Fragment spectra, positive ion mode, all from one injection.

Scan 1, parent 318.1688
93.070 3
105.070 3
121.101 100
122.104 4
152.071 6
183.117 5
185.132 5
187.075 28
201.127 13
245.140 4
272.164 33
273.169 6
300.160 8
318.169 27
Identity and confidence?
The ion is C18H24NO4+. RT = 8.9 min.
Peak formulas, by exact mass: m/z 121.101 C9H13+ | m/z 152.071 C8H10NO2+ | m/z 183.117 C14H15+ | m/z 185.132 C14H17+ | m/z 187.075 C12H11O2+ | m/z 201.127 C14H17O+ | m/z 272.164 C17H22NO2+ loss of CH2O2 | m/z 300.160 C18H22NO3+ loss of H2O | m/z 318.169 C18H24NO4+ (precursor)

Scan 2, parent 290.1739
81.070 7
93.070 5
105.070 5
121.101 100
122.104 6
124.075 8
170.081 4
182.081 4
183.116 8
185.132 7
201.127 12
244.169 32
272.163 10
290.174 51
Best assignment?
The ion is C17H24NO3+. RT = 8.8 min.
Peak formulas, by exact mass: m/z 81.070 C6H9+ | m/z 93.070 C7H9+ | m/z 105.070 C8H9+ | m/z 121.101 C9H13+ | m/z 124.075 C7H10NO+ | m/z 183.116 C14H15+ | m/z 185.132 C14H17+ | m/z 201.127 C14H17O+ loss of C3H7NO2 | m/z 244.169 C16H22NO+ loss of CH2O2 | m/z 272.163 C17H22NO2+ loss of H2O | m/z 290.174 C17H24NO3+ (precursor)

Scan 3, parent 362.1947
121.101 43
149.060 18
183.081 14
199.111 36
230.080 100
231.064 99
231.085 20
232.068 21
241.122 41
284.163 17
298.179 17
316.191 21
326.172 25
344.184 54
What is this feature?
Likely formula C20H27NO5 ([M+H]+, ion C20H28NO5+). RT = 8.6 min.
Peak formulas, by exact mass: m/z 121.101 C9H13+ | m/z 149.060 C9H9O2+ | m/z 183.081 C13H11O+ | m/z 199.111 C14H15O+ | m/z 230.080 C13H12NO3+ | m/z 231.064 C13H11O4+ | m/z 241.122 C16H17O2+ | m/z 284.163 C18H22NO2+ loss of C2H6O3 | m/z 298.179 C19H24NO2+ loss of CH2O2 + H2O | m/z 316.191 C19H26NO3+ loss of CH2O2 | m/z 344.184 C20H26NO4+ loss of H2O

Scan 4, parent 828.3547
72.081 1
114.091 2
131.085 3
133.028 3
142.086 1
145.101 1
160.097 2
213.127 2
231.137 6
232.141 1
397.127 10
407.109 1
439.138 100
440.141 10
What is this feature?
Not annotated. RT = 9.0 min

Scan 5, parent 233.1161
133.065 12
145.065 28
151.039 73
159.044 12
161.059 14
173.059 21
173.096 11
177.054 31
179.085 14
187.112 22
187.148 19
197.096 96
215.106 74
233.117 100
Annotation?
The ion is C14H17O3+. RT = 8.6 min.
Peak formulas, by exact mass: m/z 133.065 C9H9O+ | m/z 145.065 C10H9O+ loss of C4H8O2 | m/z 151.039 C8H7O3+ loss of C6H10 | m/z 159.044 C10H7O2+ loss of C4H10O | m/z 161.059 C10H9O2+ loss of C4H8O | m/z 173.059 C11H9O2+ loss of C3H8O | m/z 173.096 C12H13O+ loss of C2H4O2 | m/z 177.054 C10H9O3+ loss of C4H8 | m/z 179.085 C14H11+ loss of 3 H2O | m/z 187.112 C13H15O+ loss of CH2O2 | m/z 197.096 C14H13O+ loss of 2 H2O | m/z 215.106 C14H15O2+ loss of H2O | m/z 233.117 C14H17O3+ (precursor)

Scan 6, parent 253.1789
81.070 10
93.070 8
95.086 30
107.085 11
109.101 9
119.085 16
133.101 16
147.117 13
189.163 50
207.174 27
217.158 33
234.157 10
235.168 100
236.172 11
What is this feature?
Level 3: related to the [M+H]+ ion of Valerenic acid, CC(=CC1CCC(C)C2CCC(C)=C12)C(=O)O, with +H2O (+18.0106 Da). That gives C15H25O3+. The formula is firmer than the structure. RT = 8.9 min.
Peak formulas, by exact mass: m/z 81.070 C6H9+ | m/z 93.070 C7H9+ | m/z 95.086 C7H11+ | m/z 107.085 C8H11+ | m/z 109.101 C8H13+ | m/z 119.085 C9H11+ | m/z 133.101 C10H13+ | m/z 147.117 C11H15+ | m/z 189.163 C14H21+ loss of CH2O2 + H2O | m/z 207.174 C14H23O+ loss of CH2O2 | m/z 217.158 C15H21O+ loss of 2 H2O | m/z 235.168 C15H23O2+ loss of H2O

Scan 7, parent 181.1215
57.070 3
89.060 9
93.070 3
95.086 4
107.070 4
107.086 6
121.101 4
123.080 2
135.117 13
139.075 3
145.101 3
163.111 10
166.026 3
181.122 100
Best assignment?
Level 3: C11H16O2 | [M+H]+ | Dihydroactinidiolide or isomer | CC1(C)CCCC2(C)OC(=O)C=C12. RT = 8.7 min.
Peak formulas, by exact mass: m/z 57.070 C4H9+ | m/z 93.070 C7H9+ loss of C4H8O2 | m/z 95.086 C7H11+ loss of C4H6O2 | m/z 107.086 C8H11+ loss of C3H6O2 | m/z 121.101 C9H13+ loss of C2H4O2 | m/z 123.080 C8H11O+ loss of C3H6O | m/z 135.117 C10H15+ loss of CH2O2 | m/z 139.075 C8H11O2+ loss of C3H6 | m/z 145.101 C11H13+ loss of 2 H2O | m/z 163.111 C11H15O+ loss of H2O | m/z 181.122 C11H17O2+ (precursor)

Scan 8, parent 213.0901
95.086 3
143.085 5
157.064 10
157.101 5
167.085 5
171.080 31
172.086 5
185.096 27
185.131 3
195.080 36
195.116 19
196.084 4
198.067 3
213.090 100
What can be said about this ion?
The ion is C14H13O2+. RT = 8.8 min.
Peak formulas, by exact mass: m/z 143.085 C11H11+ loss of C3H2O2 | m/z 157.064 C11H9O+ loss of C3H4O | m/z 157.101 C12H13+ loss of C2O2 | m/z 167.085 C13H11+ loss of CH2O2 | m/z 171.080 C12H11O+ loss of C2H2O | m/z 185.096 C13H13O+ loss of CO | m/z 195.080 C14H11O+ loss of H2O | m/z 213.090 C14H13O2+ (precursor)

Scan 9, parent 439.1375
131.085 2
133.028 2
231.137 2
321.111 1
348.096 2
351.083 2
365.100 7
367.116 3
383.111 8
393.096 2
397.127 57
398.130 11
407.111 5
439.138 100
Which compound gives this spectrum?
The ion is C24H23O8+. RT = 8.9 min.
Peak formulas, by exact mass: m/z 365.100 C21H17O6+ loss of C3H6O2 | m/z 367.116 C21H19O6+ loss of C3H4O2 | m/z 383.111 C21H19O7+ loss of C3H4O | m/z 397.127 C22H21O7+ loss of C2H2O | m/z 407.111 C23H19O7+ loss of CH4O | m/z 439.138 C24H23O8+ (precursor)

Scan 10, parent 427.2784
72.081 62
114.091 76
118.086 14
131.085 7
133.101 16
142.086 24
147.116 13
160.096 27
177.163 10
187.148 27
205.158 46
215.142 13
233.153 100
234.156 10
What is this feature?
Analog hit: Purpuride | CC(=O)NC(C(=O)OC1CCC(C)(C)C2CCC3=C(COC3=O)C12C)C(C)C | [M+NH4]+ | delta +18.0106 | +H2O. That gives C22H39N2O6+. The link is tentative. RT = 8.9 min.
Peak formulas, by exact mass: m/z 72.081 C4H10N+ | m/z 114.091 C6H12NO+ | m/z 118.086 C5H12NO2+ | m/z 131.085 C10H11+ | m/z 133.101 C10H13+ | m/z 142.086 C7H12NO2+ | m/z 147.116 C11H15+ | m/z 160.096 C7H14NO3+ | m/z 187.148 C14H19+ | m/z 205.158 C14H21O+ | m/z 215.142 C15H19O+ | m/z 233.153 C15H21O2+

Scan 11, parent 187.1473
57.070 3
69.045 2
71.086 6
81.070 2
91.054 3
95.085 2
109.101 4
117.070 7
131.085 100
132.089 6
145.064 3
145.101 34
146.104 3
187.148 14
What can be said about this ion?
The ion is C14H19+. RT = 8.6 min.
Peak formulas, by exact mass: m/z 71.086 C5H11+ | m/z 117.070 C9H9+ loss of C5H10 | m/z 131.085 C10H11+ loss of C4H8 | m/z 145.101 C11H13+ loss of C3H6 | m/z 187.148 C14H19+ (precursor)

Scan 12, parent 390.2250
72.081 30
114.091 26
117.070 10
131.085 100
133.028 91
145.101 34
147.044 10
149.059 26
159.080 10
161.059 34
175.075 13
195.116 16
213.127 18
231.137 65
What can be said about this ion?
The ion is C22H32NO5+. Likely class: Naphthofurans. RT = 8.7 min.
Peak formulas, by exact mass: m/z 72.081 C4H10N+ | m/z 114.091 C6H12NO+ | m/z 117.070 C9H9+ | m/z 131.085 C10H11+ | m/z 133.028 C8H5O2+ | m/z 145.101 C11H13+ | m/z 147.044 C9H7O2+ | m/z 149.059 C9H9O2+ | m/z 159.080 C11H11O+ | m/z 161.059 C10H9O2+ | m/z 175.075 C11H11O2+ | m/z 195.116 C15H15+ | m/z 213.127 C15H17O+ | m/z 231.137 C15H19O2+

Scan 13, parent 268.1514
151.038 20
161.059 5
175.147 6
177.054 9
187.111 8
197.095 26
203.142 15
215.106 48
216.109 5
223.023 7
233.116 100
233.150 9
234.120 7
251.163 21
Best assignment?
No confident match or formula. RT = 8.6 min

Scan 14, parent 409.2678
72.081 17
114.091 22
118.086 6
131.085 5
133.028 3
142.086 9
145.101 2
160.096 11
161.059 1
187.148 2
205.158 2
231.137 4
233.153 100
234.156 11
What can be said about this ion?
Likely formula C22H33NO5 ([M+NH4]+, ion C22H37N2O5+). RT = 8.8 min.
Peak formulas, by exact mass: m/z 72.081 C4H10N+ | m/z 114.091 C6H12NO+ | m/z 118.086 C5H12NO2+ | m/z 131.085 C10H11+ | m/z 142.086 C7H12NO2+ | m/z 160.096 C7H14NO3+ | m/z 231.137 C15H19O2+ | m/z 233.153 C15H21O2+
Ranked candidates for C22H33NO5 [M+NH4]+: Purpuride, CC(=O)NC(C(=O)OC1CCC(C)(C)C2CCC3=C(COC3=O)C12C)C(C)C (24%) | other (76%)

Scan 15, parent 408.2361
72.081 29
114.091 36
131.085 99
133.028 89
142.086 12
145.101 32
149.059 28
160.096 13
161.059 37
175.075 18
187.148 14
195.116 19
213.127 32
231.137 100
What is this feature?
Likely formula C22H33NO6 ([M+H]+, ion C22H34NO6+). RT = 8.7 min.
Peak formulas, by exact mass: m/z 72.081 C4H10N+ | m/z 114.091 C6H12NO+ | m/z 131.085 C10H11+ | m/z 133.028 C8H5O2+ | m/z 142.086 C7H12NO2+ | m/z 145.101 C11H13+ | m/z 149.059 C9H9O2+ | m/z 160.096 C7H14NO3+ | m/z 161.059 C10H9O2+ | m/z 175.075 C11H11O2+ | m/z 187.148 C14H19+ | m/z 195.116 C15H15+ | m/z 213.127 C15H17O+ | m/z 231.137 C15H19O2+
Ranked candidates for C22H33NO6 [M+H]+: Berkedrimane B, CC(=O)NC(C(=O)OC1CCC(C)(C)C2CC=C3C(=O)OCC3(O)C12C)C(C)C (46%) | Minioluteumide D, CC(=O)NC(C(=O)OC1CCC(C)(C)C2CC(O)C3=C(COC3=O)C12C)C(C)C (8%) | other (46%)

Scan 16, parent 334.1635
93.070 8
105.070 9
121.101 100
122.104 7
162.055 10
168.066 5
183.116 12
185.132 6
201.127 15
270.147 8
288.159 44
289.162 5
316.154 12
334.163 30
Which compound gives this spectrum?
Likely formula C18H23NO5 ([M+H]+, ion C18H24NO5+). RT = 8.6 min.
Peak formulas, by exact mass: m/z 93.070 C7H9+ | m/z 105.070 C8H9+ | m/z 121.101 C9H13+ | m/z 162.055 C9H8NO2+ | m/z 168.066 C8H10NO3+ | m/z 183.116 C14H15+ | m/z 185.132 C14H17+ | m/z 201.127 C14H17O+ | m/z 288.159 C17H22NO3+ loss of CH2O2 | m/z 316.154 C18H22NO4+ loss of H2O | m/z 334.163 C18H24NO5+ (precursor)

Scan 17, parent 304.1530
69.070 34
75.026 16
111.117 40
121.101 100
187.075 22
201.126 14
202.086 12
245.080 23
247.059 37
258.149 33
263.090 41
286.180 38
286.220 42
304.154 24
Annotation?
The ion is C17H22NO4+. RT = 8.9 min.
Peak formulas, by exact mass: m/z 69.070 C5H9+ | m/z 111.117 C8H15+ | m/z 121.101 C9H13+ | m/z 187.075 C12H11O2+ | m/z 201.126 C14H17O+ | m/z 202.086 C12H12NO2+ | m/z 245.080 C14H13O4+ loss of C3H9N | m/z 258.149 C16H20NO2+ loss of CH2O2 | m/z 304.154 C17H22NO4+ (precursor)

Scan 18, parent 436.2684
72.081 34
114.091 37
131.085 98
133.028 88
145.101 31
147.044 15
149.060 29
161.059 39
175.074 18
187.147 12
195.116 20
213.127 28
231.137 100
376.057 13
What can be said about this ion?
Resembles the [M+H]+ spectrum of Berkedrimane B (CC(=O)NC(C(=O)OC1CCC(C)(C)C2CC=C3C(=O)OCC3(O)C12C)C(C)C, m/z 408.2381); the precursor differs by +C2H4. That gives C24H37NO6 ([M+H]+). Treat the relationship as a lead only. RT = 8.8 min.
Peak formulas, by exact mass: m/z 72.081 C4H10N+ | m/z 114.091 C6H12NO+ | m/z 131.085 C10H11+ | m/z 133.028 C8H5O2+ | m/z 145.101 C11H13+ | m/z 147.044 C9H7O2+ | m/z 149.060 C9H9O2+ | m/z 161.059 C10H9O2+ | m/z 175.074 C11H11O2+ | m/z 187.147 C14H19+ | m/z 195.116 C15H15+ | m/z 213.127 C15H17O+ | m/z 231.137 C15H19O2+

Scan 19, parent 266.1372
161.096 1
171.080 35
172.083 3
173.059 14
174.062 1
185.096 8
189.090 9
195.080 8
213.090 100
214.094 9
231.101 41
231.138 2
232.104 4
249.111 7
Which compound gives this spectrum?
Likely formula C14H16O4 ([M+NH4]+, ion C14H20NO4+). RT = 8.8 min.
Peak formulas, by exact mass: m/z 171.080 C12H11O+ loss of C2H9NO3 | m/z 173.059 C11H9O2+ loss of C3H11NO2 | m/z 185.096 C13H13O+ loss of CH7NO3 | m/z 189.090 C12H13O2+ loss of C2H7NO2 | m/z 195.080 C14H11O+ loss of H9NO3 | m/z 213.090 C14H13O2+ loss of 2 H2O + NH3 | m/z 231.101 C14H15O3+ loss of H2O + NH3 | m/z 249.111 C14H17O4+ loss of NH3
Ranked candidates for C14H16O4 [M+NH4]+: 8-hydroxy-3-(4-oxopentyl)-3,4-dihydroisochromen-1-one, CC(=O)CCCC1Cc2cccc(O)c2C(=O)O1 (19%) | other (81%)

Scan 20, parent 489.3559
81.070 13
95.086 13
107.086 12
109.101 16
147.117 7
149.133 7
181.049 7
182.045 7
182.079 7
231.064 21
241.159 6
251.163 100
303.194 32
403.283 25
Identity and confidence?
The ion is C30H49O5+. RT = 8.6 min.
Peak formulas, by exact mass: m/z 81.070 C6H9+ | m/z 95.086 C7H11+ | m/z 107.086 C8H11+ | m/z 109.101 C8H13+ | m/z 147.117 C11H15+ | m/z 149.133 C11H17+ | m/z 181.049 C9H9O4+ | m/z 241.159 C17H21O+ | m/z 251.163 C15H23O3+ | m/z 303.194 C19H27O3+ | m/z 403.283 C25H39O4+ loss of C5H10O

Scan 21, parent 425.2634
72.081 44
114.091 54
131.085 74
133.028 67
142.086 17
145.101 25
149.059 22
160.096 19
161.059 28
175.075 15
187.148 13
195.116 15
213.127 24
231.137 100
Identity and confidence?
Tentative: Berkedrimane B (C22H33NO6, [M+NH4]+), CC(=O)NC(C(=O)OC1CCC(C)(C)C2CC=C3C(=O)OCC3(O)C12C)C(C)C, or a close isomer. RT = 8.8 min.
Peak formulas, by exact mass: m/z 72.081 C4H10N+ | m/z 114.091 C6H12NO+ | m/z 131.085 C10H11+ | m/z 133.028 C8H5O2+ | m/z 142.086 C7H12NO2+ | m/z 145.101 C11H13+ | m/z 149.059 C9H9O2+ | m/z 160.096 C7H14NO3+ | m/z 161.059 C10H9O2+ | m/z 175.075 C11H11O2+ | m/z 187.148 C14H19+ | m/z 195.116 C15H15+ | m/z 213.127 C15H17O+ | m/z 231.137 C15H19O2+

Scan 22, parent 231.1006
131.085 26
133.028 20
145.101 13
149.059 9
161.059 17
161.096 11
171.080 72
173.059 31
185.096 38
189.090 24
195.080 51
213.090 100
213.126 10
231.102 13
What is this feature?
The ion is C14H15O3+. Possibly an in-source product of scan 19. RT = 8.8 min.
Peak formulas, by exact mass: m/z 131.085 C10H11+ | m/z 133.028 C8H5O2+ loss of C6H10O | m/z 145.101 C11H13+ loss of C3H2O3 | m/z 149.059 C9H9O2+ loss of C5H6O | m/z 161.059 C10H9O2+ loss of C4H6O | m/z 161.096 C11H13O+ loss of C3H2O2 | m/z 171.080 C12H11O+ loss of C2H4O2 | m/z 173.059 C11H9O2+ loss of C3H6O | m/z 185.096 C13H13O+ loss of CH2O2 | m/z 189.090 C12H13O2+ loss of C2H2O | m/z 195.080 C14H11O+ loss of 2 H2O | m/z 213.090 C14H13O2+ loss of H2O | m/z 231.102 C14H15O3+ (precursor)

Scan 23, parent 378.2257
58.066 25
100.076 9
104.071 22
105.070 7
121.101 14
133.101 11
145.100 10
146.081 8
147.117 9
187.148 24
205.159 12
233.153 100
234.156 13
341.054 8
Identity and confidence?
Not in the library, but it fragments like Purpuride (CC(=O)NC(C(=O)OC1CCC(C)(C)C2CCC3=C(COC3=O)C12C)C(C)C) offset by -14.0157 = -CH2. That gives C21H31NO5 ([M+H]+). Most simply one CH2 fewer (demethylated form or lower homolog), position undetermined. The scaffold is a hypothesis. RT = 8.7 min.
Peak formulas, by exact mass: m/z 58.066 C3H8N+ | m/z 100.076 C5H10NO+ | m/z 104.071 C4H10NO2+ | m/z 105.070 C8H9+ | m/z 121.101 C9H13+ | m/z 133.101 C10H13+ | m/z 145.100 C11H13+ | m/z 146.081 C6H12NO3+ | m/z 147.117 C11H15+ | m/z 187.148 C14H19+ | m/z 205.159 C14H21O+ | m/z 233.153 C15H21O2+

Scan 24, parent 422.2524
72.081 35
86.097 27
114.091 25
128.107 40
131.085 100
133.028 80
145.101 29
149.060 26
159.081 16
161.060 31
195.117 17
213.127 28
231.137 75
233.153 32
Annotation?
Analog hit: Berkedrimane B | CC(=O)NC(C(=O)OC1CCC(C)(C)C2CC=C3C(=O)OCC3(O)C12C)C(C)C | [M+H]+ | delta +14.0157 | +CH2. Ion C23H36NO6+, neutral C23H35NO6. The scaffold is a hypothesis. RT = 8.8 min.
Peak formulas, by exact mass: m/z 72.081 C4H10N+ | m/z 86.097 C5H12N+ | m/z 114.091 C6H12NO+ | m/z 128.107 C7H14NO+ | m/z 131.085 C10H11+ | m/z 133.028 C8H5O2+ | m/z 145.101 C11H13+ | m/z 149.060 C9H9O2+ | m/z 159.081 C11H11O+ | m/z 161.060 C10H9O2+ | m/z 195.117 C15H15+ | m/z 213.127 C15H17O+ | m/z 231.137 C15H19O2+

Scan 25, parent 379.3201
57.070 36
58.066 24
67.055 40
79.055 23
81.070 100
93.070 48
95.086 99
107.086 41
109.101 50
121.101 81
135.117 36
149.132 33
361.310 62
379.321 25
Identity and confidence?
The ion is C24H43O3+. RT = 8.9 min.
Peak formulas, by exact mass: m/z 57.070 C4H9+ | m/z 67.055 C5H7+ | m/z 79.055 C6H7+ | m/z 81.070 C6H9+ | m/z 93.070 C7H9+ | m/z 95.086 C7H11+ | m/z 107.086 C8H11+ | m/z 109.101 C8H13+ | m/z 121.101 C9H13+ | m/z 135.117 C10H15+ | m/z 149.132 C11H17+ | m/z 361.310 C24H41O2+ loss of H2O | m/z 379.321 C24H43O3+ (precursor)

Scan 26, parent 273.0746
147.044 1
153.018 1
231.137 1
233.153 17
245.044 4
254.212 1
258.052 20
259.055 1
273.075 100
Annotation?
Likely formula C15H12O5 ([M+H]+, ion C15H13O5+). RT = 8.9 min.
Peak formulas, by exact mass: m/z 147.044 C9H7O2+ | m/z 153.018 C7H5O4+ | m/z 245.044 C13H9O5+ loss of C2H4 | m/z 258.052 C14H10O5+• | m/z 273.075 C15H13O5+ (precursor)

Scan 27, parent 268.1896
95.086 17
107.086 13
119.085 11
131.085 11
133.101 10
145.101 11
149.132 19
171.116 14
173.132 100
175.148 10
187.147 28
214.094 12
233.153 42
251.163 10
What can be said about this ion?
Likely formula C15H22O3 ([M+NH4]+, ion C15H26NO3+). RT = 8.9 min.
Peak formulas, by exact mass: m/z 95.086 C7H11+ | m/z 107.086 C8H11+ | m/z 119.085 C9H11+ | m/z 131.085 C10H11+ | m/z 133.101 C10H13+ | m/z 145.101 C11H13+ | m/z 149.132 C11H17+ | m/z 171.116 C13H15+ loss of C2H11NO3 | m/z 173.132 C13H17+ loss of C2H9NO3 | m/z 175.148 C13H19+ loss of C2H7NO3 | m/z 187.147 C14H19+ loss of CH7NO3 | m/z 233.153 C15H21O2+ loss of H2O + NH3 | m/z 251.163 C15H23O3+ loss of NH3

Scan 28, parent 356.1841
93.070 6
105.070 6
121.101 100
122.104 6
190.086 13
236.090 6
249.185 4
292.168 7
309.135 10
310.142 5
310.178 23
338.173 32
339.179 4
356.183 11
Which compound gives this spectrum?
The ion is C21H26NO4+. RT = 8.8 min.
Peak formulas, by exact mass: m/z 93.070 C7H9+ | m/z 105.070 C8H9+ | m/z 121.101 C9H13+ | m/z 190.086 C11H12NO2+ | m/z 292.168 C20H22NO+ loss of CH2O2 + H2O | m/z 356.183 C21H26NO4+ (precursor)

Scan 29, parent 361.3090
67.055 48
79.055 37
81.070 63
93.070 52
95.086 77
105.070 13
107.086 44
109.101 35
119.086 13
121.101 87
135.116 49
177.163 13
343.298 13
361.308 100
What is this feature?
The ion is C24H41O2+. Likely class: Fatty Acyls. RT = 8.9 min.
Peak formulas, by exact mass: m/z 67.055 C5H7+ | m/z 79.055 C6H7+ | m/z 81.070 C6H9+ | m/z 93.070 C7H9+ | m/z 95.086 C7H11+ | m/z 105.070 C8H9+ | m/z 107.086 C8H11+ | m/z 109.101 C8H13+ | m/z 119.086 C9H11+ | m/z 121.101 C9H13+ | m/z 135.116 C10H15+ | m/z 177.163 C13H21+ | m/z 343.298 C24H39O+ loss of H2O | m/z 361.308 C24H41O2+ (precursor)

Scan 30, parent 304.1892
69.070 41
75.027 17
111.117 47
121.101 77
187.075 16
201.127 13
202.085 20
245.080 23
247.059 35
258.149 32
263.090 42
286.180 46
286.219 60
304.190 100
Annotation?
The ion is C18H26NO3+. RT = 8.9 min.
Peak formulas, by exact mass: m/z 69.070 C5H9+ | m/z 111.117 C8H15+ | m/z 121.101 C9H13+ | m/z 187.075 C12H11O2+ | m/z 201.127 C14H17O+ | m/z 202.085 C12H12NO2+ | m/z 258.149 C16H20NO2+ loss of C2H6O | m/z 286.180 C18H24NO2+ loss of H2O | m/z 304.190 C18H26NO3+ (precursor)

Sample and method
The study covers: Bacteria, Fungi
Instrument: Q Exactive Plus
Material: building material coupon swab
Setting: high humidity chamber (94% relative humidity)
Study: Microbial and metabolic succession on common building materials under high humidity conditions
Tags: metabolomics, built environment
